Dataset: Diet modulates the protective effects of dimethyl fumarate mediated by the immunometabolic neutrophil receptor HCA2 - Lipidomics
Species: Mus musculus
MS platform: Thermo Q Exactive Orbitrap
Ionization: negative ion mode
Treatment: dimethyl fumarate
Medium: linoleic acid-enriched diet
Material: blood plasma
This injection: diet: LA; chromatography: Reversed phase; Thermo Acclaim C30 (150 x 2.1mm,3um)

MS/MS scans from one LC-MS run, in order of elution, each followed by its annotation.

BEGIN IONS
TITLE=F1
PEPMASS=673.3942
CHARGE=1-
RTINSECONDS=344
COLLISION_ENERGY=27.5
66.0685 18
85.0298 22 C4H5O2-
91.9759 38
113.0259 76 C5H5O3-
116.8910 19
186.0284 19
599.7024 24
605.4013 100
END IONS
C36H58NaO10-; most likely C35H58O8 as [M-H+HCOONa]-. No structure assigned. This ion alone may not settle the call. Confidence 0.91.

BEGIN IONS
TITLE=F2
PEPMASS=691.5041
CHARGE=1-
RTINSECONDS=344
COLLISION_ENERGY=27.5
78.9593 12 O3P-
91.9777 2
168.0442 42 C4H11NO4P-
631.4827 100 C34H68N2O6P- (loss of C2H4O2)
END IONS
[M+HCOO]- of SM 30:1;O2, C35H71N2O6P. Confidence 0.97.

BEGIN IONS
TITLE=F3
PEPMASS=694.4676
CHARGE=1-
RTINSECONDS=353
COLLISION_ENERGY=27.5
70.0067 2
72.9753 2
91.9725 10
91.9788 6
168.0443 6 C4H11NO4P-
171.1402 10 C10H19O2-
199.1712 100 C12H23O2-
227.2021 56 C14H27O2-
230.2739 2
255.2331 6 C16H31O2-
266.0638 2
452.2806 4
634.4485 8 C33H65NO8P- (loss of C2H4O2)
END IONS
[M+HCOO]- of PC 12:0_14:0, C34H68NO8P (rule-based lipid annotation).

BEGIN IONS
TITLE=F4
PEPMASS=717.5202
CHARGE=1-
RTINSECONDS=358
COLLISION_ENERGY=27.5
61.9275 4
70.8980 4
73.0585 5
78.9594 17 O3P-
91.9732 6
91.9779 6
146.1706 5
168.0442 41 C4H11NO4P-
278.1383 4
396.0611 4
398.2183 5
599.6107 5
657.4988 100 C36H70N2O6P- (loss of C2H4O2)
707.7429 5
END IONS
Fragments are those of a sphingomyelin. Mass fits SM 32:2;O2, C37H73N2O6P, as [M+HCOO]-. Only the total of carbons and double bonds is known.

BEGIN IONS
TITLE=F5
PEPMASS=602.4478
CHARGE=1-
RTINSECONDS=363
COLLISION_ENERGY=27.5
91.9725 2
91.9774 4
117.8500 2
169.8484 2
188.8627 2
218.2334 2
336.2212 9 C16H34NO4S-
350.1931 2
350.2375 100 C17H36NO4S-
350.2819 3
364.2528 15 C18H38NO4S-
514.5586 2
531.9047 2
602.4466 33 C33H64NO6S- (precursor)
END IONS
C33H64NO6S-; most likely C33H65NO6S as [M-H]-. No structure assigned. Likely class: Fatty Acyls. Confidence 0.92.

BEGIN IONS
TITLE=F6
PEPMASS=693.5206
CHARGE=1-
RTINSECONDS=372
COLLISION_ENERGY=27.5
78.9594 11 O3P-
91.9735 17
168.0443 44 C4H11NO4P-
289.8610 6
311.3303 6 C21H43O-
412.8593 6
579.9987 7
633.4981 100 C34H70N2O6P- (loss of C2H4O2)
END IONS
Level 3: SM 30:0;O2 | C35H73N2O6P | [M+HCOO]-.

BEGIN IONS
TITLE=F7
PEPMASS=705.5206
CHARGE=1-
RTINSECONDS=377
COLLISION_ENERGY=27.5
59.0135 4 C2H3O2-
64.0547 4
78.9595 13 O3P-
89.0252 5 C3H5O3-
91.9726 4
91.9775 5
168.0442 43 C4H11NO4P-
196.1750 5
207.9490 4
645.4979 100 C35H70N2O6P- (loss of C2H4O2)
END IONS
Lipid: SM 31:1;O2 (C36H73N2O6P, [M+HCOO]-).

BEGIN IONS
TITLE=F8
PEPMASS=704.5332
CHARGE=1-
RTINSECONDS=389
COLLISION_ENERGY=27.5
59.0137 73 C2H3O2-
71.0141 28 C3H3O2-
89.0250 83 C3H5O3-
91.9733 28
101.0255 48 C4H5O3-
113.0261 15 C5H5O3-
119.0364 36 C4H7O4-
182.0646 9
201.0851 8
243.1984 12 C14H27O3-
254.9572 8
298.2387 100 C17H32NO3-
538.5948 10
END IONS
C38H74NO10-; most likely C38H75NO10 as [M-H]-. No structure assigned. Confidence 0.92.

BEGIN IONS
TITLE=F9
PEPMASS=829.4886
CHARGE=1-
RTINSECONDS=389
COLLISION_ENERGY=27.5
78.9589 14 O3P-
91.9738 55
227.2019 83 C14H27O2-
241.0134 48
297.0380 19
303.2325 100 C20H31O2-
327.9297 14
353.3638 14
363.1950 24
514.8597 14
525.2456 36 C23H42O11P-
829.4883 68 C43H74O13P- (precursor)
END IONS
Head-group and chain ions give phosphatidylinositol: PI 14:0_20:4, C43H75O13P, [M-H]-.

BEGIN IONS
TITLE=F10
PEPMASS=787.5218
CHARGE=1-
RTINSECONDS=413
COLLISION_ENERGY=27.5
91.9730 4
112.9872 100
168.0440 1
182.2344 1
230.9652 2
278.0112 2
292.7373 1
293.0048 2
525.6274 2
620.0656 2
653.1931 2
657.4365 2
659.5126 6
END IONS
Composition C39H77N2NaO10P-; not identified further. This ion alone may not settle the call. Confidence 0.93.

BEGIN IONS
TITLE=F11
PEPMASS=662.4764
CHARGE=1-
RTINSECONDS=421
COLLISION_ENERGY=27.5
78.9594 2
91.9770 8
167.0567 2
168.0444 7 C4H11NO4P-
199.1711 100 C12H23O2-
224.0703 3
227.2022 84 C14H27O2-
255.2331 54 C16H31O2-
END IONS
Composition C35H69NO8P-; not identified further. Likely class: Glycerophospholipids. Confidence 0.99.

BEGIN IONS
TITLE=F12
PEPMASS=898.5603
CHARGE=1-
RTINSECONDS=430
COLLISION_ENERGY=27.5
78.9594 4 O3P-
91.9726 9
168.0439 5 C4H11NO4P-
176.0781 3
224.0706 4
256.2644 3
259.2427 10 C19H31-
283.2430 16 C21H31-
303.2330 100 C20H31O2-
327.2333 35
334.8343 3
384.8275 3
552.3073 6
838.5391 5 C49H77NO8P- (loss of C2H4O2)
END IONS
PC 20:4_22:6, C50H80NO8P, [M+HCOO]-; phosphatidylcholine by its class-specific fragments.

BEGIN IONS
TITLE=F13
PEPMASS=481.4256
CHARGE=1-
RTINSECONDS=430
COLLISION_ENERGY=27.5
50.9506 3
85.9483 4
91.9742 9
91.9789 4
140.1805 4
210.8519 4
297.8468 5
397.1789 5
409.3142 6
419.4253 12 C29H55O- (loss of CH2O3)
463.4164 30 C30H55O3- (loss of H2O)
481.4264 100 C30H57O4- (precursor)
END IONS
C30H57O4-; most likely C30H58O4 as [M-H]-. No structure assigned. Likely class: Fatty Acyls. Confidence 0.95.

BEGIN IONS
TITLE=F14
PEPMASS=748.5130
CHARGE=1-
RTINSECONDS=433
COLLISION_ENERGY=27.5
78.9595 3
91.9738 6
168.0439 12 C4H11NO4P-
199.1712 79 C12H23O2-
224.0701 4
225.1877 3
227.2024 57 C14H27O2-
253.2178 92 C16H29O2-
281.2488 100 C18H33O2-
424.2490 4 C19H39NO7P-
452.2787 4 C21H43NO7P-
478.2904 2
506.3220 3
688.4927 19 C37H71NO8P- (loss of C2H4O2)
END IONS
Fragments are those of a phosphatidylcholine. Mass fits PC 30:1, C38H74NO8P, as [M+HCOO]-.

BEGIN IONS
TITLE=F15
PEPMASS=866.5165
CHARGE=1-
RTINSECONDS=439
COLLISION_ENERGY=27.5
91.9737 33
102.0179 5 CH5NNaO3-
112.9872 100
182.9270 6
256.8551 7
END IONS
Composition C44H78NNaO12P-; not identified further. This ion alone may not settle the call. Confidence 0.92.

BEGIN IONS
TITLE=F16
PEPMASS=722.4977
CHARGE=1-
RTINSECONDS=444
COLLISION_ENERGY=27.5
91.9743 40
148.0591 10
168.0445 27
171.1397 11 C10H19O2-
199.1712 100 C12H23O2-
227.2018 47 C14H27O2-
255.2334 38 C16H31O2-
275.0674 10 C11H16O6P-
662.5370 54
END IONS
C37H73NO10P-; most likely C36H72NO8P as [M+HCOO]-. No structure assigned. Likely class: Glycerophospholipids. Confidence 0.93.

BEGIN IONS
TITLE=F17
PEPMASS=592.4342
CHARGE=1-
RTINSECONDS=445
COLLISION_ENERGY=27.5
62.0595 3
91.9714 7
91.9774 15
123.1641 3
128.8583 3
224.0703 10 C7H15NO5P-
367.3582 100 C24H47O2-
376.0110 3
592.4415 12 C31H63NO7P- (precursor)
END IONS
Composition C31H63NO7P-; not identified further. This ion alone may not settle the call. Confidence 0.92.

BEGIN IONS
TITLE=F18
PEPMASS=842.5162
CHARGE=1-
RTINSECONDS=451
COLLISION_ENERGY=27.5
59.0137 10 C2H3O2-
61.9882 7
74.9514 4
91.9750 21
112.9870 100
255.2338 15 C16H31O2-
281.7403 4
319.2281 25
480.3136 6 C23H47NO7P-
568.2375 6
END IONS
Composition C42H78NNaO12P-; not identified further. This ion alone may not settle the call. Confidence 0.94.

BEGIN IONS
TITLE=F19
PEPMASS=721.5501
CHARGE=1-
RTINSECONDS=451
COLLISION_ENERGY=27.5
78.9596 8 O3P-
91.9725 16
91.9785 9
168.0440 48 C4H11NO4P-
182.9251 5
249.7344 6
305.9816 6
312.2799 6
349.8173 5
661.5287 100 C36H74N2O6P- (loss of C2H4O2)
END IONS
Fragments are those of a sphingomyelin. Mass fits SM 32:0;O2, C37H77N2O6P, as [M+HCOO]-.

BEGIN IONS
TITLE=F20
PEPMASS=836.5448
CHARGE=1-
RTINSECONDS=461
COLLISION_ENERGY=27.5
88.9867 27
91.9767 84
190.7805 32
236.1718 34
241.2178 100 C15H29O2-
283.2424 53 C21H31-
327.2332 97
581.0737 33
769.0202 35
END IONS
Composition C46H79NO10P-; not identified further. Likely class: Glycerophospholipids. Confidence 0.98.
